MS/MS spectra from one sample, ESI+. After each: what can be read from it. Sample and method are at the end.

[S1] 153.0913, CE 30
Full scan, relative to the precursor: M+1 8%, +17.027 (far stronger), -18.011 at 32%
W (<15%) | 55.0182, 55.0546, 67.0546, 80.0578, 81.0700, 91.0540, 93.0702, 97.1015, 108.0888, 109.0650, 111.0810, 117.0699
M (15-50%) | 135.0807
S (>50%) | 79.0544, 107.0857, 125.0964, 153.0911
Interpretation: Composition C9H13O2+; not identified further. Possibly formed in the source. tR 1.5 min.
Peak formulas, by exact mass: m/z 55.0182 C3H3O+ (C6H10O lost); m/z 55.0546 C4H7+ (C5H6O2 lost); m/z 67.0546 C5H7+ (C4H6O2 lost); m/z 79.0544 C6H7+ (C3H6O2 lost); m/z 81.0700 C6H9+ (C3H4O2 lost); m/z 93.0702 C7H9+ (C2H4O2 lost); m/z 97.1015 C7H13+ (C2O2 lost); m/z 107.0857 C8H11+ (CH2O2 lost); m/z 111.0810 C7H11O+ (C2H2O lost); m/z 117.0699 C9H9+ (2 H2O lost); m/z 125.0964 C8H13O+ (CO lost); m/z 135.0807 C9H11O+ (H2O lost); m/z 153.0911 C9H13O2+ precursor

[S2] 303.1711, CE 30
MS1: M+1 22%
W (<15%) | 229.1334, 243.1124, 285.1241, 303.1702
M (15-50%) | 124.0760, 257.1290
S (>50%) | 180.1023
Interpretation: Tentative composition C17H23N2O3+. tR 1.6 min.
Peak formulas, by exact mass: m/z 124.0760 C7H10NO+ (C10H13NO2 lost); m/z 180.1023 C10H14NO2+ (C7H9NO lost); m/z 243.1124 C14H15N2O2+ (C3H8O lost); m/z 257.1290 C15H17N2O2+ (C2H6O lost); m/z 303.1702 C17H23N2O3+ precursor

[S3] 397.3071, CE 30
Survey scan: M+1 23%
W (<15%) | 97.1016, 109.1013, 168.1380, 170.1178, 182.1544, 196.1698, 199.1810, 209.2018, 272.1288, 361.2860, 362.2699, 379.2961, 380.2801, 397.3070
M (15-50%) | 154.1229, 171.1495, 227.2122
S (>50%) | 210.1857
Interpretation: Composition C22H41N2O4+; not identified further. tR 1.6 min.
Peak formulas, by exact mass: m/z 154.1229 C9H16NO+; m/z 170.1178 C9H16NO2+; m/z 171.1495 C9H19N2O+; m/z 182.1544 C11H20NO+; m/z 209.2018 C13H25N2+ (C9H16O4 lost); m/z 210.1857 C13H24NO+ (C9H17NO3 lost); m/z 227.2122 C13H27N2O+ (C9H14O3 lost); m/z 361.2860 C22H37N2O2+ (2 H2O lost); m/z 362.2699 C22H36NO3+ (H2O + NH3 lost); m/z 379.2961 C22H39N2O3+ (H2O lost); m/z 380.2801 C22H38NO4+ (NH3 lost); m/z 397.3070 C22H41N2O4+ precursor

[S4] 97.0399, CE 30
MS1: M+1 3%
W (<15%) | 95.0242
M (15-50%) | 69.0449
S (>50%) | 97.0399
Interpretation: Likely formula C4H4N2O ([M+H]+, ion C4H5N2O+). tR 1.6 min.
Peak formulas, by exact mass: m/z 69.0449 C3H5N2+ (CO lost); m/z 97.0399 C4H5N2O+ precursor
Candidates for C4H4N2O [M+H]+, with the chance of each: 1H-imidazole-5-carbaldehyde, O=Cc1cnc[nH]1 (0.49); something else (0.51)

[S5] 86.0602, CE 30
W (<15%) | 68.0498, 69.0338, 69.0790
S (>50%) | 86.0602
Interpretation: Likely formula C4H7NO ([M+H]+, ion C4H8NO+). tR 1.6 min.
Peak formulas, by exact mass: m/z 68.0498 C4H6N+ (H2O lost); m/z 69.0338 C4H5O+ (NH3 lost); m/z 86.0602 C4H8NO+ precursor

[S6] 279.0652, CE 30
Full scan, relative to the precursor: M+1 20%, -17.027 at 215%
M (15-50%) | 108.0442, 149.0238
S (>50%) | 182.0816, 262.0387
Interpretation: Likely formula C9H11NO6S ([M+NH4]+, ion C9H15N2O6S+). Likely class: Organic sulfuric acids and derivatives. tR 1.7 min.
Peak formulas, by exact mass: m/z 108.0442 C6H6NO+ (C3H9NO5S lost); m/z 149.0238 C8H5O3+ (CH10N2O3S lost); m/z 182.0816 C9H12NO3+ (H3NO3S lost); m/z 262.0387 C9H12NO6S+ (NH3 lost)
Candidates for C9H11NO6S [M+NH4]+, with the chance of each: (4-acetamido-2-methoxyphenyl) hydrogen sulfate, COc1cc(NC(C)=O)ccc1OS(=O)(=O)O (0.21); COc1ccc(NC(C)=O)cc1OS(=O)(=O)O (in silico) (0.09); 2-methoxyacetaminophen sulfate, COc1cc(OS(=O)(=O)O)ccc1NC(C)=O (0.04); something else (0.66)

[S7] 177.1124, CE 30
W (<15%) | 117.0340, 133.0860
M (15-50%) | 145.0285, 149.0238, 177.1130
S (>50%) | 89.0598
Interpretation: Composition C8H17O4+; not identified further. tR 1.7 min.
Peak formulas, by exact mass: m/z 89.0598 C4H9O2+ (C4H8O2 lost); m/z 133.0860 C6H13O3+ (C2H4O lost); m/z 177.1130 C8H17O4+ precursor

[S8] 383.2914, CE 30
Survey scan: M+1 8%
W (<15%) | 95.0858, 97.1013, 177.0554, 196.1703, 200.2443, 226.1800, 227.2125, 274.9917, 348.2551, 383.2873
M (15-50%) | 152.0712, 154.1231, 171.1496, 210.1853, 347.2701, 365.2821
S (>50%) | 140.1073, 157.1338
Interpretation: Composition C21H39N2O4+; not identified further. tR 1.7 min.
Peak formulas, by exact mass: m/z 95.0858 C7H11+; m/z 140.1073 C8H14NO+; m/z 152.0712 C8H10NO2+; m/z 154.1231 C9H16NO+; m/z 157.1338 C8H17N2O+; m/z 171.1496 C9H19N2O+; m/z 177.0554 C10H9O3+; m/z 196.1703 C12H22NO+ (C9H17NO3 lost); m/z 210.1853 C13H24NO+ (C8H15NO3 lost); m/z 227.2125 C13H27N2O+ (C8H12O3 lost); m/z 347.2701 C21H35N2O2+ (2 H2O lost); m/z 348.2551 C21H34NO3+ (H2O + NH3 lost); m/z 383.2873 C21H39N2O4+ precursor

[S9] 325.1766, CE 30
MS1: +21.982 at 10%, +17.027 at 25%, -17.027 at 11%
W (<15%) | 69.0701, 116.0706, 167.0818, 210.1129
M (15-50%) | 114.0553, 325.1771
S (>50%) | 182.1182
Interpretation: Formula only (level 4): C16H24N2O5, [M+H]+. tR 1.8 min.
Peak formulas, by exact mass: m/z 69.0701 C5H9+; m/z 114.0553 C5H8NO2+; m/z 116.0706 C5H10NO2+; m/z 167.0818 C8H11N2O2+ (C8H14O3 lost); m/z 182.1182 C10H16NO2+ (C6H9NO3 lost); m/z 210.1129 C11H16NO3+ (C5H9NO2 lost); m/z 325.1771 C16H25N2O5+ precursor

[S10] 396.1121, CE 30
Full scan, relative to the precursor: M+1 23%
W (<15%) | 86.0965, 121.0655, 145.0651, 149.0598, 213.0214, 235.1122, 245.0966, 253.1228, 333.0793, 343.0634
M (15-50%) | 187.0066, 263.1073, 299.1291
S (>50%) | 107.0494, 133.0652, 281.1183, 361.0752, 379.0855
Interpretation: Composition C18H22NO7S+; not identified further. Likely class: Furanoid lignans. tR 1.8 min.
Peak formulas, by exact mass: m/z 107.0494 C7H7O+; m/z 133.0652 C9H9O+; m/z 145.0651 C10H9O+; m/z 149.0598 C9H9O2+; m/z 187.0066 C7H7O4S+; m/z 235.1122 C17H15O+ (CH7NO6S lost); m/z 253.1228 C17H17O2+ (CH5NO5S lost); m/z 299.1291 C18H19O4+ (H3NO3S lost); m/z 333.0793 C17H17O5S+ (CH5NO2 lost); m/z 361.0752 C18H17O6S+ (H2O + NH3 lost); m/z 379.0855 C18H19O7S+ (NH3 lost)

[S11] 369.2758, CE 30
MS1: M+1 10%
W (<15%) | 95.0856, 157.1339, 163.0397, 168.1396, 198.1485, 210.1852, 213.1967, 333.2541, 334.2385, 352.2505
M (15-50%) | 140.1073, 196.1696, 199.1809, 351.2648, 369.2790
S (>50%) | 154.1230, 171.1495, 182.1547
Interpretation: Likely formula C20H36N2O4 ([M+H]+, ion C20H37N2O4+). tR 1.8 min.
Peak formulas, by exact mass: m/z 95.0856 C7H11+; m/z 140.1073 C8H14NO+; m/z 154.1230 C9H16NO+; m/z 157.1339 C8H17N2O+; m/z 163.0397 C9H7O3+; m/z 168.1396 C10H18NO+; m/z 171.1495 C9H19N2O+ (C11H18O3 lost); m/z 182.1547 C11H20NO+ (C9H17NO3 lost); m/z 196.1696 C12H22NO+ (C8H15NO3 lost); m/z 198.1485 C11H20NO2+ (C9H17NO2 lost); m/z 199.1809 C11H23N2O+ (C9H14O3 lost); m/z 210.1852 C13H24NO+ (C7H13NO3 lost); m/z 213.1967 C12H25N2O+ (C8H12O3 lost); m/z 333.2541 C20H33N2O2+ (2 H2O lost); m/z 334.2385 C20H32NO3+ (H2O + NH3 lost); m/z 351.2648 C20H35N2O3+ (H2O lost); m/z 369.2790 C20H37N2O4+ precursor
Candidates for C20H36N2O4 [M+H]+, with the chance of each: NCC1(CC(=O)OCCOC(=O)CC2(CN)CCCCC2)CCCCC1 (0.21); NC(=O)CC1(CNC(=O)CCCCCCCCCC(=O)O)CCCCC1 (in silico) (0.04); something else (0.75)

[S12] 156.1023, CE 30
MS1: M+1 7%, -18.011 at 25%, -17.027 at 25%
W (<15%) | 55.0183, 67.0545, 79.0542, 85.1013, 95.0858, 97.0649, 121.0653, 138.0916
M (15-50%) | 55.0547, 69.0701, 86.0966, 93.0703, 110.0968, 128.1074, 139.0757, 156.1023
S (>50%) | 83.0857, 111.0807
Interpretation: Composition C8H14NO2+; not identified further. tR 1.8 min.
Peak formulas, by exact mass: m/z 55.0183 C3H3O+ (C5H11NO lost); m/z 55.0547 C4H7+ (C4H7NO2 lost); m/z 67.0545 C5H7+ (C3H7NO2 lost); m/z 69.0701 C5H9+ (C3H5NO2 lost); m/z 79.0542 C6H7+ (C2H7NO2 lost); m/z 83.0857 C6H11+ (C2H3NO2 lost); m/z 85.1013 C6H13+ (C2HNO2 lost); m/z 86.0966 C5H12N+ (C3H2O2 lost); m/z 93.0703 C7H9+ (CH5NO2 lost); m/z 95.0858 C7H11+ (CH3NO2 lost); m/z 97.0649 C6H9O+ (C2H5NO lost); m/z 110.0968 C7H12N+ (CH2O2 lost); m/z 111.0807 C7H11O+ (CH3NO lost); m/z 121.0653 C8H9O+ (H2O + NH3 lost); m/z 128.1074 C7H14NO+ (CO lost); m/z 138.0916 C8H12NO+ (H2O lost); m/z 139.0757 C8H11O2+ (NH3 lost); m/z 156.1023 C8H14NO2+ precursor

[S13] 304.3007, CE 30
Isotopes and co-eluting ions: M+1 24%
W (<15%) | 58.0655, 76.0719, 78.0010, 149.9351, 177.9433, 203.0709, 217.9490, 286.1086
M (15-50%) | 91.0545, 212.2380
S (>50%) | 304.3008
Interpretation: Composition C21H38N+; not identified further. Likely class: Benzene and substituted derivatives. tR 1.8 min.
Peak formulas, by exact mass: m/z 58.0655 C3H8N+; m/z 91.0545 C7H7+; m/z 212.2380 C14H30N+ (C7H8 lost); m/z 304.3008 C21H38N+ precursor

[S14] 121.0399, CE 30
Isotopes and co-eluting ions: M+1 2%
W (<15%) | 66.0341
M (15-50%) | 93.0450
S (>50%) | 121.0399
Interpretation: Composition C6H5N2O+; not identified further. tR 1.9 min.
Peak formulas, by exact mass: m/z 66.0341 C4H4N+ (C2HNO lost); m/z 93.0450 C5H5N2+ (CO lost); m/z 121.0399 C6H5N2O+ precursor
Candidates for C6H4N2O [M+H]+, with the chance of each: 2-formylpyrrole-1-carbonitrile, N#Cn1cccc1C=O (0.04); pyrrolo[1,2-a]imidazol-5-one, O=C1C=Cc2nccn21 (0.04); 5-formyl-1H-pyrrole-2-carbonitrile, N#Cc1ccc(C=O)[nH]1 (0.04); something else (0.88)

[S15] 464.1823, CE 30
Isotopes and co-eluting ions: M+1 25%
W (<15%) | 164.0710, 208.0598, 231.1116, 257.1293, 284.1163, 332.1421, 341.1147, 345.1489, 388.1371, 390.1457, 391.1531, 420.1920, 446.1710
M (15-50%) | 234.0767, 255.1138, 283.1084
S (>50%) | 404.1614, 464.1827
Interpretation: Likely formula C25H25N3O6 ([M+H]+, ion C25H26N3O6+). Likely class: Tetrapyrroles and derivatives. tR 1.9 min.
Peak formulas, by exact mass: m/z 164.0710 C9H10NO2+; m/z 234.0767 C12H12NO4+; m/z 255.1138 C15H15N2O2+; m/z 257.1293 C15H17N2O2+; m/z 283.1084 C16H15N2O3+ (C9H11NO3 lost); m/z 341.1147 C18H17N2O5+ (C7H9NO lost); m/z 345.1489 C23H21O3+ (C2H5N3O3 lost); m/z 391.1531 C22H21N3O4+•; m/z 404.1614 C23H22N3O4+ (C2H4O2 lost); m/z 420.1920 C24H26N3O4+ (CO2 lost); m/z 446.1710 C25H24N3O5+ (H2O lost); m/z 464.1827 C25H26N3O6+ precursor

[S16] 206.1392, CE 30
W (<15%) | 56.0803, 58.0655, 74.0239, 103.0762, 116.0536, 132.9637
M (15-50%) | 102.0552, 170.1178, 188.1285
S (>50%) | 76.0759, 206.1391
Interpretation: [M+H]+ of Dexpanthenol (C9H19NO4); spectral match. C(CCO)NC(=O)C(O)C(C)(C)CO. (Fatty Acyls). tR 1.9 min.
Peak formulas, by exact mass: m/z 58.0655 C3H8N+ (C6H12O4 lost); m/z 74.0239 C2H4NO2+ (C7H16O2 lost); m/z 76.0759 C3H10NO+ (C6H10O3 lost); m/z 102.0552 C4H8NO2+ (C5H12O2 lost); m/z 103.0762 C5H11O2+ (C4H9NO2 lost); m/z 170.1178 C9H16NO2+ (2 H2O lost); m/z 188.1285 C9H18NO3+ (H2O lost); m/z 206.1391 C9H20NO4+ precursor

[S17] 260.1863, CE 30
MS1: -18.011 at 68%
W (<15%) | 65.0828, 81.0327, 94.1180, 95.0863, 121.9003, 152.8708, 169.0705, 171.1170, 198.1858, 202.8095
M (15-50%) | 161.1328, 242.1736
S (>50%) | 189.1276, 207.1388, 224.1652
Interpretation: Composition C13H26NO4+; not identified further. tR 2.0 min.
Peak formulas, by exact mass: m/z 81.0327 C5H5O+ (C8H21NO3 lost); m/z 95.0863 C7H11+ (C6H15NO4 lost); m/z 161.1328 C12H17+ (CH9NO4 lost); m/z 171.1170 C13H15+ (H11NO4 lost); m/z 189.1276 C13H17O+ (H9NO3 lost); m/z 198.1858 C12H24NO+ (CH2O3 lost); m/z 207.1388 C13H19O2+ (2 H2O + NH3 lost); m/z 224.1652 C13H22NO2+ (2 H2O lost)

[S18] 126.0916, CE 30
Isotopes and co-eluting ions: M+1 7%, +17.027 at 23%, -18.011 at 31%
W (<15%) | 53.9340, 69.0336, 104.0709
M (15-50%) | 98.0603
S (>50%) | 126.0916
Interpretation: Composition C7H12NO+; not identified further. Possibly formed in the source. tR 2.0 min.
Peak formulas, by exact mass: m/z 69.0336 C4H5O+ (C3H7N lost); m/z 98.0603 C5H8NO+ (C2H4 lost); m/z 126.0916 C7H12NO+ precursor

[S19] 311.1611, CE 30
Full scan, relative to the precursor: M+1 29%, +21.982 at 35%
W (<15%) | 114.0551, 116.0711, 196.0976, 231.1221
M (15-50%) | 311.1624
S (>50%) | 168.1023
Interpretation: Likely formula C15H22N2O5 ([M+H]+, ion C15H23N2O5+). Likely class: Carboxylic acids and derivatives. tR 2.0 min.
Peak formulas, by exact mass: m/z 114.0551 C5H8NO2+ (C10H15NO3 lost); m/z 116.0711 C5H10NO2+ (C10H13NO3 lost); m/z 168.1023 C9H14NO2+ (C6H9NO3 lost); m/z 196.0976 C10H14NO3+ (C5H9NO2 lost); m/z 311.1624 C15H23N2O5+ precursor

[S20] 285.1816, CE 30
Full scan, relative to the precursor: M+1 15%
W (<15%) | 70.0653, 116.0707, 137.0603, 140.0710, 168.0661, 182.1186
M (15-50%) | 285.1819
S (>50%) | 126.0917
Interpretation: Composition C14H25N2O4+; not identified further. tR 2.0 min.
Peak formulas, by exact mass: m/z 70.0653 C4H8N+; m/z 116.0707 C5H10NO2+ (C9H15NO2 lost); m/z 126.0917 C7H12NO+ (C7H13NO3 lost); m/z 140.0710 C7H10NO2+ (C7H15NO2 lost); m/z 168.0661 C8H10NO3+ (C6H15NO lost); m/z 285.1819 C14H25N2O4+ precursor

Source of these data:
Source: Homo sapiens
Acquired on: Thermo Q Exactive Plus Orbitrap
Study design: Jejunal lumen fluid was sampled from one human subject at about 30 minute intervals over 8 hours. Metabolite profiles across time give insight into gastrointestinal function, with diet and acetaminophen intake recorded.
Material: jejunum lumen supernatant
Method: HILIC, positive mode
Time: time point 15
Sample: factor: Time point 15
Project: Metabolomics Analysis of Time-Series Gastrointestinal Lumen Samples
